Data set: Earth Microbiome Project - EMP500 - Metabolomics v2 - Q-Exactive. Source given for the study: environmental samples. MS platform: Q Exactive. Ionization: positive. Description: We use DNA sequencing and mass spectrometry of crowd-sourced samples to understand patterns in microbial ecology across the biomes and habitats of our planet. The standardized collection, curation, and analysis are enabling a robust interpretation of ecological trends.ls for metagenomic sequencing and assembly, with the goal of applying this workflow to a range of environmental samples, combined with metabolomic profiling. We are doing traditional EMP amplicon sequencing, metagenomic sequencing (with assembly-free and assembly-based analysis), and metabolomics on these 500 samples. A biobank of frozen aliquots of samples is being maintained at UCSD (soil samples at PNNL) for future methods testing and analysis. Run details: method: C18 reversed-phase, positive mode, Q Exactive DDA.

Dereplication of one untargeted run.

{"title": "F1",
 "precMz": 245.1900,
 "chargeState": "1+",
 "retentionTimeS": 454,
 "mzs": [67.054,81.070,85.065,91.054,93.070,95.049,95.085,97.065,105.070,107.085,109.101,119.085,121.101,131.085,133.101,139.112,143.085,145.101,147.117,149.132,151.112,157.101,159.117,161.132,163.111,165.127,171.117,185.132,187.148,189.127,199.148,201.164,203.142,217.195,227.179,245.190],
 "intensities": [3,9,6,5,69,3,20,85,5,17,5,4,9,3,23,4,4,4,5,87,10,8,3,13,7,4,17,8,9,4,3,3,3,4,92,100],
 "ion": ["","C6H9+","C5H9O+","C7H7+","C7H9+","","C7H11+","C6H9O+","C8H9+","C8H11+","C8H13+","C9H11+","","","C10H13+","","C11H11+","C11H13+","C11H15+","C11H17+","C10H15O+","C12H13+","","C12H17+","C11H15O+","C11H17O+","C13H15+","C14H17+","C14H19+","","","","","C16H25+","C17H23+","C17H25O+ precursor"]}
Result: Composition C17H25O+; not identified further.

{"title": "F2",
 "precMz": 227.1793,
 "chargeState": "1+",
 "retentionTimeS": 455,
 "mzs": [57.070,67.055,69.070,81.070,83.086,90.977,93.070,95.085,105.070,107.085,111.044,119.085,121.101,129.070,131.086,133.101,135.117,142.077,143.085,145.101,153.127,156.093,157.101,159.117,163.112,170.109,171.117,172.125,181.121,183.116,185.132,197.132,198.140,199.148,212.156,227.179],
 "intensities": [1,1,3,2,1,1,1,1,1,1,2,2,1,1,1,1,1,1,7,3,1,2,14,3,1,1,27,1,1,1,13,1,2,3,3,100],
 "ion": ["C4H9+","","C5H9+","C6H9+","C6H11+","","C7H9+","C7H11+","C8H9+","","","C9H11+","","C10H9+","C10H11+","C10H13+","","","C11H11+","C11H13+","","","C12H13+","C12H15+","","","C13H15+","","","","C14H17+","","","C15H19+","C16H20+•","C17H23+ precursor"]}
Result: Composition C17H23+; not identified further. May be an in-source fragment of F1.

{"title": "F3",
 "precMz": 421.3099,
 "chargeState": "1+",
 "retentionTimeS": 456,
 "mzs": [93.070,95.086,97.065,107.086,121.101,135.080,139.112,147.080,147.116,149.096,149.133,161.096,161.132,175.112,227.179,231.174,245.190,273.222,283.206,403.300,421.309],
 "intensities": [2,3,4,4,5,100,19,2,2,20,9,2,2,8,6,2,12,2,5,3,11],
 "ion": ["","","","","","C9H11O+","C9H15O+","","","C10H13O+","C11H17+","","","C12H15O+","C17H23+","","C17H25O+","","C20H27O+","","C29H41O2+ precursor"]}
Result: Tentative composition C29H41O2+.

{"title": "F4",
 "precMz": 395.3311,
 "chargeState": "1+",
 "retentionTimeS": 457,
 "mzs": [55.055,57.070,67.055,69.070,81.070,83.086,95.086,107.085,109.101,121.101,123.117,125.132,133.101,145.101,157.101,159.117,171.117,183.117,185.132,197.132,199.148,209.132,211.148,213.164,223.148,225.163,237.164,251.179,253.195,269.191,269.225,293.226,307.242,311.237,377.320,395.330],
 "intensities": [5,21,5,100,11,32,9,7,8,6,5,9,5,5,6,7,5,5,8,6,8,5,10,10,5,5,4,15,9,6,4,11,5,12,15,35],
 "ion": ["C4H7+","C4H9+","C5H7+","C5H9+","C6H9+","C6H11+","C7H11+","C8H11+","C8H13+","","C9H15+","C9H17+","C10H13+","C11H13+","C12H13+","C12H15+","C13H15+","C14H15+","C14H17+","C15H17+","C15H19+","C16H17+","C16H19+","C16H21+","C17H19+","C17H21+","C18H21+","C19H23+","C19H25+","C19H25O+","","C22H29+","C23H31+","C22H31O+","C28H41+","C28H43O+ precursor"]}
Result: Ion C28H43O+, likely [M+H]+ of C28H42O; structure open. Class: Steroids and steroid derivatives.
Possible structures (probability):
- CC(C)C(C)C=CC(C)C1CC=C2C3=C(CCC21C)C1(C)CCC(O)CC1=CC3 as [M+H]+, p=0.21
- Cerevisterol, CC(C)C(C)C=CC(C)C1CCC2C3=CC(O)C4(O)CC(O)CCC4(C)C3CCC21C as [M+H-2H2O]+, p=0.14
- not listed, p=0.65

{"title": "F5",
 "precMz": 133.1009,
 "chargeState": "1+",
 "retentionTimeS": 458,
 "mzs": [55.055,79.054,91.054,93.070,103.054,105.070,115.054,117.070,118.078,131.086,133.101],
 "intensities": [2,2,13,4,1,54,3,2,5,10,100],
 "ion": ["","","C7H7+","C7H9+","","C8H9+","","C9H9+","","","C10H13+ precursor"]}
Result: Composition C10H13+; not identified further. Possibly formed in the source.

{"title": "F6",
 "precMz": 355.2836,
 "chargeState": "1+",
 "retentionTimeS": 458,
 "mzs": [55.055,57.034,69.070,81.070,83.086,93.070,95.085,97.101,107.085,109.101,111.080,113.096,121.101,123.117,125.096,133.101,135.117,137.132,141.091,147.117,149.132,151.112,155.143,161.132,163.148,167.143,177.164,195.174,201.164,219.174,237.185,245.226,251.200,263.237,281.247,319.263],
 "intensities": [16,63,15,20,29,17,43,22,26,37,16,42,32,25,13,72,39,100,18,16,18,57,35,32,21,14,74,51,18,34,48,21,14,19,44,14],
 "ion": ["C4H7+","C3H5O+","C5H9+","C6H9+","C6H11+","C7H9+","C7H11+","C7H13+","C8H11+","C8H13+","C7H11O+","C7H13O+","","C9H15+","C8H13O+","C10H13+","C10H15+","C10H17+","C8H13O2+","C11H15+","C11H17+","C10H15O+","C10H19O+","C12H17+","C12H19+","C11H19O+","C13H21+","C13H23O+","","","C15H25O2+","C18H29+","C16H27O2+","C18H31O+","C18H33O2+","C21H35O2+"]}
Result: Tentative composition C21H39O4+.

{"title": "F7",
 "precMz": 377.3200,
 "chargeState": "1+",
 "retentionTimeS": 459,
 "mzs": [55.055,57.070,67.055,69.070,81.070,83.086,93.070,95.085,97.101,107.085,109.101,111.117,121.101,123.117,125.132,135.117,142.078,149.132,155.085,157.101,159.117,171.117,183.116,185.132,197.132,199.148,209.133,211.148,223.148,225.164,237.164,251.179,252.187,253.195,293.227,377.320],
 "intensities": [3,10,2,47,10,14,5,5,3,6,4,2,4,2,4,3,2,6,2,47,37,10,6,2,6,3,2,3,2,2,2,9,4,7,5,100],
 "ion": ["C4H7+","C4H9+","C5H7+","C5H9+","C6H9+","C6H11+","C7H9+","C7H11+","C7H13+","C8H11+","C8H13+","C8H15+","","C9H15+","C9H17+","C10H15+","","C11H17+","C12H11+","C12H13+","C12H15+","C13H15+","C14H15+","C14H17+","C15H17+","C15H19+","","C16H19+","","C17H21+","C18H21+","C19H23+","","C19H25+","C22H29+","C28H41+ precursor"]}
Result: Composition C28H41+; not identified further.

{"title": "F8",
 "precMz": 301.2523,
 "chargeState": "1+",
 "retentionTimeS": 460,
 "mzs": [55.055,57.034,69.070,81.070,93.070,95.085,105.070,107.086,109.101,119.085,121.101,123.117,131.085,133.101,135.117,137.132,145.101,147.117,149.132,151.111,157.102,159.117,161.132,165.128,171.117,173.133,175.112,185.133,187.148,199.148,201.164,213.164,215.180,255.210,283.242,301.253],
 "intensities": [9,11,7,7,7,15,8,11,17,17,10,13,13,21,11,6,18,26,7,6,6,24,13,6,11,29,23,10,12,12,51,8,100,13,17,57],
 "ion": ["C4H7+","C3H5O+","C5H9+","C6H9+","C7H9+","C7H11+","C8H9+","C8H11+","C8H13+","C9H11+","","C9H15+","C10H11+","C10H13+","C10H15+","C10H17+","C11H13+","C11H15+","C11H17+","C10H15O+","C12H13+","C12H15+","C12H17+","C11H17O+","C13H15+","C13H17+","C12H15O+","C14H17+","C14H19+","C15H19+","C15H21+","C16H21+","C16H23+","C19H27+","C21H31+","C21H33O+ precursor"]}
Result: Composition C21H33O+; not identified further.
Possible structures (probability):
- Allylestrenol, C=CCC1(O)CCC2C3CCC4=CCCCC4C3CCC21C as [M+H]+, p=0.19
- C=CC(C)(O)CCC1(C)C2=CCCC(C)(C)C2=CC(OC)C1C as [M+H-H2O]+, p=0.04
- CC(CC=CC=CC(C)(C)O)C1=CCCC2C(O)CCCC12C as [M+H-H2O]+, p=0.04
- not listed, p=0.73
